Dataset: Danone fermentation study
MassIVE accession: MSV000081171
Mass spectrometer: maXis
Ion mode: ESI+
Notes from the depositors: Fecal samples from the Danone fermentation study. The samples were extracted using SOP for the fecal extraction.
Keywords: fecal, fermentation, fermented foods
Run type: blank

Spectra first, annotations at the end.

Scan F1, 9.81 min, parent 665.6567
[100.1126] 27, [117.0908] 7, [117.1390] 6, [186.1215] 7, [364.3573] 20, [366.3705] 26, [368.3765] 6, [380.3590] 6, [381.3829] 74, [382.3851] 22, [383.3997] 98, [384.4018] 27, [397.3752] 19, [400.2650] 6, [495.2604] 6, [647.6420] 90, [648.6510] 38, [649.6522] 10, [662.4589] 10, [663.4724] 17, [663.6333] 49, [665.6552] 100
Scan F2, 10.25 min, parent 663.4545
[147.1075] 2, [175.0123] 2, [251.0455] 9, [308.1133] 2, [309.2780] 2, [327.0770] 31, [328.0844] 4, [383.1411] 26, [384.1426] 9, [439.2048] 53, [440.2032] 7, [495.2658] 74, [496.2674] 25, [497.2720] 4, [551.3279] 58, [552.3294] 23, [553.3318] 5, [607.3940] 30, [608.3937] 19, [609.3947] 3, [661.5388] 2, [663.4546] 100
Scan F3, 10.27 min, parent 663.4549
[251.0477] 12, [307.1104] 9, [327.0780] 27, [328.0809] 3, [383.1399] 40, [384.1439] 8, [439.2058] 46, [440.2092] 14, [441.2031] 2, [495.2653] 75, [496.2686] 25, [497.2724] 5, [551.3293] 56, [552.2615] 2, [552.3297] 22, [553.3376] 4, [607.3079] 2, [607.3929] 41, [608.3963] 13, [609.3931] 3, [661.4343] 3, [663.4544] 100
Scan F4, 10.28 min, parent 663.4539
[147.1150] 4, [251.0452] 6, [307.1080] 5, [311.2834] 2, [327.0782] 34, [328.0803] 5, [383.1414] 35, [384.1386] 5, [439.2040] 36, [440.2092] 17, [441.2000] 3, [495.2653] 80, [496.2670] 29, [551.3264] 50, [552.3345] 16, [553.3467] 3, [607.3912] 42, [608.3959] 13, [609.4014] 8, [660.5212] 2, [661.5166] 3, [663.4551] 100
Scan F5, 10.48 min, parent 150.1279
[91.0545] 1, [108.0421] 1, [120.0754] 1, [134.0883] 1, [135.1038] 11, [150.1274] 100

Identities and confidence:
F1 (665.6567): Likely formula C42H84N2O3 ([M+H]+, ion C42H85N2O3+).
Structure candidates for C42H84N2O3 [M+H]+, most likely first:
CCCCCCCCCCCCCCCCCC(=O)NCCCCCCNC(=O)CCCCCCCCCCC(O)CCCCCC (in silico), p=19%
other, p=81%
Peak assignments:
100.1126: C6H14N+
117.0908: C6H13O2+
117.1390: C6H17N2+
364.3573: C24H46NO+
366.3705: C24H48NO+
381.3829: C24H49N2O+
383.3997: C24H51N2O+
647.6420: C42H83N2O2+ (H2O lost)
665.6552: C42H85N2O3+ precursor
F2 (663.4545): Level 2: Tris(2,4-di-tert-butylphenyl)phosphate | C42H63O4P | [M+H]+ | CC(C)(C)c1ccc(OP(=O)(Oc2ccc(C(C)(C)C)cc2C(C)(C)C)Oc2ccc(C(C)(C)C)cc2C(C)(C)C)c(C(C)(C)C)c1.
Peak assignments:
327.0770: C18H16O4P+
383.1411: C22H24O4P+
439.2048: C26H32O4P+
495.2658: C30H40O4P+
551.3279: C34H48O4P+
663.4546: C42H64O4P+ precursor
F3 (663.4549): C42H63O4P, seen as [M+H]+. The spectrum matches Tris(2,4-di-tert-butylphenyl)phosphate, CC(C)(C)c1ccc(OP(=O)(Oc2ccc(C(C)(C)C)cc2C(C)(C)C)Oc2ccc(C(C)(C)C)cc2C(C)(C)C)c(C(C)(C)C)c1 (MSI level 2). Compound class: Organic phosphoric acids and derivatives.
Peak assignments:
327.0780: C18H16O4P+
383.1399: C22H24O4P+
495.2653: C30H40O4P+
551.3293: C34H48O4P+
607.3929: C38H56O4P+ (C4H8 lost)
663.4544: C42H64O4P+ precursor
F4 (663.4539): [M+H]+ of Tris(2,4-di-tert-butylphenyl)phosphate (C42H63O4P); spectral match. c1(OP(=O)(Oc2ccc(C(C)(C)C)cc2C(C)(C)C)Oc2ccc(C(C)(C)C)cc2C(C)(C)C)ccc(C(C)(C)C)cc1C(C)(C)C A positional isomer or stereoisomer could give the same spectrum.
Peak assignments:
383.1414: C22H24O4P+
439.2040: C26H32O4P+
495.2653: C30H40O4P+
551.3264: C34H48O4P+
552.3345: C34H49O4P+•
607.3912: C38H56O4P+ (C4H8 lost)
663.4551: C42H64O4P+ precursor
F5 (150.1279): The ion is C10H16N+.
Peak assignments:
91.0545: C7H7+ (C3H9N lost)
135.1038: C9H13N+•
150.1274: C10H16N+ precursor
